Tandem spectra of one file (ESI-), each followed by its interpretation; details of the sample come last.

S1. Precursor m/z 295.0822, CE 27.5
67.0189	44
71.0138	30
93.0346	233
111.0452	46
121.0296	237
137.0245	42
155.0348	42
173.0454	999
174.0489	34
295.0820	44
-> Ion formula C14H15O7-; adduct and structure open. Likely class: Organooxygen compounds.
Peak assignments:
- m/z 67.0189 C4H3O-
- m/z 93.0346 C6H5O-
- m/z 111.0452 C6H7O2-
- m/z 121.0296 C7H5O2-
- m/z 137.0245 C7H5O3-
- m/z 155.0348 C7H7O4-
- m/z 173.0454 C7H9O5-
- m/z 295.0820 C14H15O7- precursor

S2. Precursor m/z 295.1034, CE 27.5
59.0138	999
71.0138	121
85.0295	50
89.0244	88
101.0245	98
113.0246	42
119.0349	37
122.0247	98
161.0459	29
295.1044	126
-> Ion formula C11H19O9-; adduct and structure open.
Peak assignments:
- m/z 59.0138 C2H3O2-
- m/z 71.0138 C3H3O2-
- m/z 85.0295 C4H5O2-
- m/z 89.0244 C3H5O3-
- m/z 101.0245 C4H5O3-
- m/z 113.0246 C5H5O3-
- m/z 295.1044 C11H19O9- precursor

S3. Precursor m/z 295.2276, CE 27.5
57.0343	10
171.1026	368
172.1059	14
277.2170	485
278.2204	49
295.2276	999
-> Ion formula C18H31O3-; adduct and structure open. Likely class: Fatty Acyls.
Peak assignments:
- m/z 171.1026 C9H15O3-
- m/z 277.2170 C18H29O2-
- m/z 295.2276 C18H31O3- precursor

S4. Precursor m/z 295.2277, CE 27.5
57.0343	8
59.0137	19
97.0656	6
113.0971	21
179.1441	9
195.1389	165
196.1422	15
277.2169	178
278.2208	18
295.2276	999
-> Ion formula C18H31O3-; adduct and structure open. Likely class: Fatty Acyls.
Peak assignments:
- m/z 57.0343 C3H5O-
- m/z 59.0137 C2H3O2-
- m/z 113.0971 C7H13O-
- m/z 179.1441 C12H19O-
- m/z 195.1389 C12H19O2-
- m/z 277.2169 C18H29O2-
- m/z 295.2276 C18H31O3- precursor

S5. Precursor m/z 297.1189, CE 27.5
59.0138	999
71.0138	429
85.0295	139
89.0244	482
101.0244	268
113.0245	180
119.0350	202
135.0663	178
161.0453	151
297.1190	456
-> Likely formula C11H22O9 ([M-H]-, ion C11H21O9-).
Peak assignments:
- m/z 59.0138 C2H3O2-
- m/z 71.0138 C3H3O2-
- m/z 85.0295 C4H5O2-
- m/z 89.0244 C3H5O3-
- m/z 101.0244 C4H5O3-
- m/z 113.0245 C5H5O3-
- m/z 119.0350 C4H7O4-
- m/z 135.0663 C5H11O4-
- m/z 161.0453 C6H9O5-
- m/z 297.1190 C11H21O9- precursor

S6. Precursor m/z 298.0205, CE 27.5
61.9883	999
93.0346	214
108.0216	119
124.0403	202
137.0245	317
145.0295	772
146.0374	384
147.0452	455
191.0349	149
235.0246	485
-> Tentative composition C11H8NO9-.
Peak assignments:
- m/z 93.0346 C6H5O-
- m/z 108.0216 C6H4O2-•
- m/z 137.0245 C7H5O3-
- m/z 145.0295 C9H5O2-
- m/z 146.0374 C9H6O2-•
- m/z 147.0452 C9H7O2-
- m/z 191.0349 C10H7O4-

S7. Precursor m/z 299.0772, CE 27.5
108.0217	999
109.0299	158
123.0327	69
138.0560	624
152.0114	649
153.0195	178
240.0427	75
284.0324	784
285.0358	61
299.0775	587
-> Likely formula C13H16O8 ([M-H]-, ion C13H15O8-).
Peak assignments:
- m/z 108.0217 C6H4O2-•
- m/z 109.0299 C6H5O2-
- m/z 152.0114 C7H4O4-•
- m/z 153.0195 C7H5O4-
- m/z 299.0775 C13H15O8- precursor

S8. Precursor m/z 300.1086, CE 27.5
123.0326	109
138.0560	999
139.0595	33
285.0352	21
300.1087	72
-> Ion formula C13H18NO7-; adduct and structure open.
Peak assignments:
- m/z 123.0326 C6H5NO2-•
- m/z 138.0560 C7H8NO2-
- m/z 300.1087 C13H18NO7- precursor

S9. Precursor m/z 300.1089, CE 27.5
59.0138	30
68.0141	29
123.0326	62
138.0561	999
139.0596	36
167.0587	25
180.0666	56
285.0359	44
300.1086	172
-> Ion formula C13H18NO7-; adduct and structure open.
Peak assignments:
- m/z 138.0561 C7H8NO2-
- m/z 180.0666 C9H10NO3-
- m/z 300.1086 C13H18NO7- precursor

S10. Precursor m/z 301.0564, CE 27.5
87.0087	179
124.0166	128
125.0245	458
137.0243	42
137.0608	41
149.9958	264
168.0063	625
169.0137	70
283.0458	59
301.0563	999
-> Likely formula C12H14O9 ([M-H]-, ion C12H13O9-).
Peak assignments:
- m/z 87.0087 C3H3O3-
- m/z 124.0166 C6H4O3-•
- m/z 125.0245 C6H5O3-
- m/z 137.0243 C7H5O3-
- m/z 137.0608 C8H9O2-
- m/z 168.0063 C7H4O5-•
- m/z 169.0137 C7H5O5-
- m/z 283.0458 C12H11O8-
- m/z 301.0563 C12H13O9- precursor

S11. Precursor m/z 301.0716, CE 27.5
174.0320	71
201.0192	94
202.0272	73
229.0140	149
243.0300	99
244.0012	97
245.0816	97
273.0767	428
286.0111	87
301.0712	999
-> Likely formula C16H14O6 ([M-H]-, ion C16H13O6-).
Peak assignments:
- m/z 174.0320 C10H6O3-•
- m/z 202.0272 C11H6O4-•
- m/z 243.0300 C13H7O5-
- m/z 245.0816 C14H13O4-
- m/z 273.0767 C15H13O5-
- m/z 301.0712 C16H13O6- precursor

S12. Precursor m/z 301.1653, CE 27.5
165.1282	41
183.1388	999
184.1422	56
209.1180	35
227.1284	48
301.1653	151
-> Likely formula C15H26O6 ([M-H]-, ion C15H25O6-).
Peak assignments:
- m/z 165.1282 C11H17O-
- m/z 183.1388 C11H19O2-
- m/z 227.1284 C12H19O4-
- m/z 301.1653 C15H25O6- precursor

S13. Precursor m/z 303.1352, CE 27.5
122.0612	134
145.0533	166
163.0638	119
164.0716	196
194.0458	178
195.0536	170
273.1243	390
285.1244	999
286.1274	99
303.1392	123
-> Likely formula C16H20N2O4 ([M-H]-, ion C16H19N2O4-).
Peak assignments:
- m/z 122.0612 C7H8NO-
- m/z 145.0533 C9H7NO-•
- m/z 163.0638 C9H9NO2-•
- m/z 164.0716 C9H10NO2-
- m/z 194.0458 C9H8NO4-
- m/z 195.0536 C9H9NO4-•
- m/z 273.1243 C15H17N2O3-
- m/z 285.1244 C16H17N2O3-
- m/z 303.1392 C16H19N2O4- precursor

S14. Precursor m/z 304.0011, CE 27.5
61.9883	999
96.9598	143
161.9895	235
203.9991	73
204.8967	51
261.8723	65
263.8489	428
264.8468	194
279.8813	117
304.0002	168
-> No annotation.

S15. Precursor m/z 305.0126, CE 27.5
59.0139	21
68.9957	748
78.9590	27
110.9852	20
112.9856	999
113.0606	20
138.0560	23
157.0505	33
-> No annotation.

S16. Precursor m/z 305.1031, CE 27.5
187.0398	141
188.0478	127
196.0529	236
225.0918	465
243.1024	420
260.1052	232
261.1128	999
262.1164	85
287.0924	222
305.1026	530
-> Likely formula C16H18O6 ([M-H]-, ion C16H17O6-).
Ranked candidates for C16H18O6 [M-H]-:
- CC1OC(CC(=O)O)CC2Cc3cccc(O)c3C(=O)C21O (in silico) (0.11)
- Fogacin, CC1OC(CC(=O)O)Cc2cc3c(c(O)c21)C(=O)CCC3O (0.04)
- other (0.85)
Peak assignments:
- m/z 187.0398 C11H7O3-
- m/z 188.0478 C11H8O3-•
- m/z 196.0529 C13H8O2-•
- m/z 225.0918 C15H13O2-
- m/z 243.1024 C15H15O3-
- m/z 260.1052 C15H16O4-•
- m/z 261.1128 C15H17O4-
- m/z 287.0924 C16H15O5-
- m/z 305.1026 C16H17O6- precursor

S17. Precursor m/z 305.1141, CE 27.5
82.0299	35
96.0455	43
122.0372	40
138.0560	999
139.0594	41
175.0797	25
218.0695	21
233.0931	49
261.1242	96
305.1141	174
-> Likely formula C15H18N2O5 ([M-H]-, ion C15H17N2O5-).
Peak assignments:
- m/z 96.0455 C5H6NO-
- m/z 138.0560 C7H8NO2-
- m/z 233.0931 C12H13N2O3-
- m/z 261.1242 C14H17N2O3-
- m/z 305.1141 C15H17N2O5- precursor

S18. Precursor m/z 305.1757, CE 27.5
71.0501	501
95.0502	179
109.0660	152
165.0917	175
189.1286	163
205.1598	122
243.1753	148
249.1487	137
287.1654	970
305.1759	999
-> Likely formula C18H26O4 ([M-H]-, ion C18H25O4-).
Ranked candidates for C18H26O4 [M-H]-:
- CCC(O)C=CC1C(=O)C=CC1CC=CCCCCC(=O)O (0.09)
- CCC(=O)C=CC1=C(CCCCCCCC(=O)O)C(=O)CC1 (in silico) (0.05)
- other (0.86)
Peak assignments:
- m/z 71.0501 C4H7O-
- m/z 95.0502 C6H7O-
- m/z 109.0660 C7H9O-
- m/z 165.0917 C10H13O2-
- m/z 189.1286 C13H17O-
- m/z 205.1598 C14H21O-
- m/z 243.1753 C17H23O-
- m/z 287.1654 C18H23O3-
- m/z 305.1759 C18H25O4- precursor

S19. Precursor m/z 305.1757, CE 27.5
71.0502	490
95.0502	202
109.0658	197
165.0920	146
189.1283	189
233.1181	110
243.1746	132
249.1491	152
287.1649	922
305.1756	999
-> Likely formula C18H26O4 ([M-H]-, ion C18H25O4-).
Ranked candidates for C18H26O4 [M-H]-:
- CCC(O)C=CC1C(=O)C=CC1CC=CCCCCC(=O)O (0.09)
- CCC(=O)C=CC1=C(CCCCCCCC(=O)O)C(=O)CC1 (in silico) (0.05)
- other (0.86)
Peak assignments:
- m/z 71.0502 C4H7O-
- m/z 95.0502 C6H7O-
- m/z 109.0658 C7H9O-
- m/z 165.0920 C10H13O2-
- m/z 189.1283 C13H17O-
- m/z 233.1181 C14H17O3-
- m/z 249.1491 C15H21O3-
- m/z 287.1649 C18H23O3-
- m/z 305.1756 C18H25O4- precursor

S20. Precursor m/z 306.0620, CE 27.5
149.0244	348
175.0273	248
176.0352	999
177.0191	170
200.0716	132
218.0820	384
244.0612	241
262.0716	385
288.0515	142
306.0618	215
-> Likely formula C14H13NO7 ([M-H]-, ion C14H12NO7-).
Ranked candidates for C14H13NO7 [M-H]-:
- O=C(O)CCC(Nc1cc2ccc(O)cc2oc1=O)C(=O)O (in silico) (0.09)
- O=C(O)CCC(NC=C1C(=O)Oc2cc(O)ccc21)C(=O)O (in silico) (0.03)
- other (0.88)
Peak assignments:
- m/z 149.0244 C8H5O3-
- m/z 175.0273 C9H5NO3-•
- m/z 176.0352 C9H6NO3-
- m/z 177.0191 C9H5O4-
- m/z 200.0716 C12H10NO2-
- m/z 218.0820 C12H12NO3-
- m/z 244.0612 C13H10NO4-
- m/z 262.0716 C13H12NO5-
- m/z 288.0515 C14H10NO6-
- m/z 306.0618 C14H12NO7- precursor
